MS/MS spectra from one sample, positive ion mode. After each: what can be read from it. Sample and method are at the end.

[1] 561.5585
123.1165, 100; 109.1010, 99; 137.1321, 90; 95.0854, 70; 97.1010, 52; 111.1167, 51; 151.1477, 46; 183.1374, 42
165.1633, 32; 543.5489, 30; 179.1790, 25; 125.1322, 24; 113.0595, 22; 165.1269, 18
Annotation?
Ion formula probably C38H73O2+. Confidence 0.78. tR 3777 s.
Peak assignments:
m/z 95.0854 C7H11+
m/z 97.1010 C7H13+
m/z 109.1010 C8H13+
m/z 111.1167 C8H15+
m/z 113.0595 C6H9O2+
m/z 123.1165 C9H15+
m/z 125.1322 C9H17+
m/z 137.1321 C10H17+
m/z 151.1477 C11H19+
m/z 165.1269 C11H17O+
m/z 165.1633 C12H21+
m/z 179.1790 C13H23+
m/z 183.1374 C11H19O2+
m/z 543.5489 C38H71O+ (loss of H2O)

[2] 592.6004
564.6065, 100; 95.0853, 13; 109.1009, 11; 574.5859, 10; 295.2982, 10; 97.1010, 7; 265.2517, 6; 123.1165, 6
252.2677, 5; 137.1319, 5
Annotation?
The ion is C39H78NO2+. Confidence 0.98. tR 3830 s.
Peak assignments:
m/z 95.0853 C7H11+
m/z 97.1010 C7H13+
m/z 109.1009 C8H13+
m/z 123.1165 C9H15+
m/z 137.1319 C10H17+
m/z 252.2677 C17H34N+
m/z 265.2517 C18H33O+
m/z 295.2982 C20H39O+
m/z 564.6065 C38H78NO+ (loss of CO)

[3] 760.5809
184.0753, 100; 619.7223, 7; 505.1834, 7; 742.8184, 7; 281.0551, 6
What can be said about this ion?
Ion C42H83NO8P+, likely [M+H]+ of C42H82NO8P; structure open. Likely class: Glycerophospholipids. Confidence 1.00. tR 3846 s.
Peak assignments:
m/z 184.0753 C12H10NO+

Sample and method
Source: Homo sapiens
Acquired on: LTQ Orbitrap Velos
Study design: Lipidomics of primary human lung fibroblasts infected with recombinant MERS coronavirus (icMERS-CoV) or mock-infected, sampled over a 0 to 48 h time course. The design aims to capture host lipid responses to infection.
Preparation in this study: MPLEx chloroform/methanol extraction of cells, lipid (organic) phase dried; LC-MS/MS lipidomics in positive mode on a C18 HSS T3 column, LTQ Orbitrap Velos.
Time: 0 h
Method: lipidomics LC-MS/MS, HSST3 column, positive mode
Material: primary lung fibroblasts
Treatment: icMERS-CoV infection
Dataset: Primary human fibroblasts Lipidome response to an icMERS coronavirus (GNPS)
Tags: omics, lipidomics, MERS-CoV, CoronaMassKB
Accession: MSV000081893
